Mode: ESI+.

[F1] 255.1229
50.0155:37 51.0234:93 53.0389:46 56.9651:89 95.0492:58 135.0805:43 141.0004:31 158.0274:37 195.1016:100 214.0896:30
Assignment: C13H19O5+; most likely C13H18O5 as [M+H]+. No structure assigned. RT = 8.3 min.
Assigned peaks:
50.0155 C4H2+•
51.0234 C4H3+
53.0389 C4H5+
95.0492 C6H7O+
135.0805 C9H11O+
195.1016 C11H15O3+ (C2H4O2 lost)
Structure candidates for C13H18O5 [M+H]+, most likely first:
3,4-dimethyl-5-carboxyethyl-2-furanbutanoic acid, Cc1c(CCCC(=O)O)oc(CCC(=O)O)c1C: 0.47
4-methyl-5-carboxyethyl-2-furanpentanoic acid, Cc1cc(CCCCC(=O)O)oc1CCC(=O)O: 0.13
not listed: 0.40

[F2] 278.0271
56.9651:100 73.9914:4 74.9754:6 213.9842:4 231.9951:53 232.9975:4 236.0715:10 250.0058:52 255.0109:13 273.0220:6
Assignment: Not annotated. RT = 9.3 min

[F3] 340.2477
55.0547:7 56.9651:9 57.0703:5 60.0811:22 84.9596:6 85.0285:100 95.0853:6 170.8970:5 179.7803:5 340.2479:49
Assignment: Ion formula C19H34NO4+; adduct and structure open. RT = 9.9 min.
Assigned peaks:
55.0547 C4H7+
57.0703 C4H9+
60.0811 C3H10N+
85.0285 C4H5O2+
95.0853 C7H11+
340.2479 C19H34NO4+ precursor

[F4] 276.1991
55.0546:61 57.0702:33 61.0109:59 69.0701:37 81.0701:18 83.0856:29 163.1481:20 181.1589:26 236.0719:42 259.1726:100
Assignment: Tentative composition C14H30NO2S+. RT = 10.1 min.
Assigned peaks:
55.0546 C4H7+
57.0702 C4H9+
61.0109 C2H5S+
69.0701 C5H9+
81.0701 C6H9+
83.0856 C6H11+
163.1481 C12H19+
181.1589 C12H21O+ (C2H9NOS lost)
259.1726 C14H27O2S+ (NH3 lost)
Structure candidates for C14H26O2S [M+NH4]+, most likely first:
CCCCCCCCCC1CC(=O)OCCS1 (in silico): 0.16
not listed: 0.84

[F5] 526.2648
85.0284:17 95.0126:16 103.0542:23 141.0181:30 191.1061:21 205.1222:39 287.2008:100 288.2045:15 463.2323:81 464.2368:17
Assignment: C26H40NO10+; most likely C26H36O10 as [M+NH4]+. No structure assigned. RT = 10.3 min.
Assigned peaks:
85.0284 C4H5O2+
95.0126 C5H3O2+
103.0542 C8H7+
141.0181 C6H5O4+
191.1061 C12H15O2+
205.1222 C13H17O2+
287.2008 C19H27O2+
463.2323 C25H35O8+ (CH5NO2 lost)

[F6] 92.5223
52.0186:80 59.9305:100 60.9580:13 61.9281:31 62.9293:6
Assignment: No annotation. RT = 11.5 min

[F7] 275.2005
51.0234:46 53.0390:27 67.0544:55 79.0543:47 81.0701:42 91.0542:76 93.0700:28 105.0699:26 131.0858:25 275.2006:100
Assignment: Ion formula C18H27O2+; adduct and structure open. RT = 11.7 min.
Assigned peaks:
51.0234 C4H3+
53.0390 C4H5+
67.0544 C5H7+
79.0543 C6H7+
81.0701 C6H9+
91.0542 C7H7+
93.0700 C7H9+
105.0699 C8H9+
131.0858 C10H11+
275.2006 C18H27O2+ precursor

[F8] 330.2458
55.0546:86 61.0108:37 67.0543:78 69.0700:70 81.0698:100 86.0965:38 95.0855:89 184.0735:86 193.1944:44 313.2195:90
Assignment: Level 4: C18H35NO2S | [M+H]+. RT = 12.3 min.
Assigned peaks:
55.0546 C4H7+
61.0108 C2H5S+
67.0543 C5H7+
69.0700 C5H9+
81.0698 C6H9+
86.0965 C5H12N+
95.0855 C7H11+
193.1944 C14H25+
313.2195 C18H33O2S+ (NH3 lost)

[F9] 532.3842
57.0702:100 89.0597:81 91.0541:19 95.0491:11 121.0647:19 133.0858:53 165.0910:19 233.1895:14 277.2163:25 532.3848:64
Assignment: Ion formula C28H54NO8+; adduct and structure open. Likely class: Benzene and substituted derivatives. RT = 12.8 min.
Assigned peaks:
57.0702 C4H9+
91.0541 C7H7+
95.0491 C6H7O+
121.0647 C8H9O+
165.0910 C10H13O2+
233.1895 C16H25O+
277.2163 C18H29O2+
532.3848 C28H54NO8+ precursor

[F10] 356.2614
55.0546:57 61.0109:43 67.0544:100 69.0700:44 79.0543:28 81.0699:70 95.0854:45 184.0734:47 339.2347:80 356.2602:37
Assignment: Formula only (level 4): C20H37NO2S, [M+H]+. RT = 12.8 min.
Assigned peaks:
55.0546 C4H7+
61.0109 C2H5S+
67.0544 C5H7+
69.0700 C5H9+
79.0543 C6H7+
81.0699 C6H9+
95.0854 C7H11+
339.2347 C20H35O2S+ (NH3 lost)
356.2602 C20H38NO2S+ precursor

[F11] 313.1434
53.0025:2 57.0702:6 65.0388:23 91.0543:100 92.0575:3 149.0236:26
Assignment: Ion formula C19H21O4+; adduct and structure open. Likely class: Benzene and substituted derivatives. RT = 13.0 min.
Assigned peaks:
57.0702 C4H9+
65.0388 C5H5+
91.0543 C7H7+
149.0236 C8H5O3+

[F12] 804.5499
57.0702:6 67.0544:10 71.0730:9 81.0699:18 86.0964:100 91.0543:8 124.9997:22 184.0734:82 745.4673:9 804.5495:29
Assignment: Level 3: PC 38:7 | C46H78NO8P | [M+H]+. RT = 14.1 min.
Assigned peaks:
57.0702 C4H9+
67.0544 C5H7+
81.0699 C6H9+
86.0964 C5H12N+
91.0543 C7H7+
124.9997 C2H6O4P+
184.0734 C5H15NO4P+
804.5495 C46H79NO8P+ precursor

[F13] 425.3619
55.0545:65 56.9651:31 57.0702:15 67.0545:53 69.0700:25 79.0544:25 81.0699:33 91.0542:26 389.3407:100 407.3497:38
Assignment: Ion C26H49O4+; neutral C26H48O4, RDBE 3; structure open. RT = 14.5 min.
Assigned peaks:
55.0545 C4H7+
57.0702 C4H9+
67.0545 C5H7+
69.0700 C5H9+
79.0544 C6H7+
81.0699 C6H9+
91.0542 C7H7+
389.3407 C26H45O2+ (2 H2O lost)

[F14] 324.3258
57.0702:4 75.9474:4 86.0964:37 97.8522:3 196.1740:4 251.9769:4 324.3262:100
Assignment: Ion formula C21H42NO+; adduct and structure open. RT = 15.2 min.
Assigned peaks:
57.0702 C4H9+
86.0964 C5H12N+
324.3262 C21H42NO+ precursor
Structure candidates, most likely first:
1-piperidin-1-ylhexadecan-1-one, CCCCCCCCCCCCCCCC(=O)N1CCCCC1 as [M+H]+: 0.38
N-[(2R)-1-hydroxy-3-methylbutan-2-yl]hexadecanamide, CCCCCCCCCCCCCCCC(=O)NC(CO)C(C)C as [M+H-H2O]+: 0.04
not listed: 0.58

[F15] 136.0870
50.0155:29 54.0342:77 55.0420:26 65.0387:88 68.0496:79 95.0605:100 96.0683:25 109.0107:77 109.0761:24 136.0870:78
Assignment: Ion formula C7H10N3+; adduct and structure open. RT = 15.5 min.
Assigned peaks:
50.0155 C4H2+•
54.0342 C3H4N+ (C4H6N2 lost)
65.0387 C5H5+ (C2H5N3 lost)
68.0496 C4H6N+ (C3H4N2 lost)
95.0605 C5H7N2+ (C2H3N lost)
109.0761 C6H9N2+ (HCN lost)
136.0870 C7H10N3+ precursor

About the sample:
Species: Homo sapiens
Instrument: Q Exactive
Clinical group: first episode psychosis
Material: plasma
Study: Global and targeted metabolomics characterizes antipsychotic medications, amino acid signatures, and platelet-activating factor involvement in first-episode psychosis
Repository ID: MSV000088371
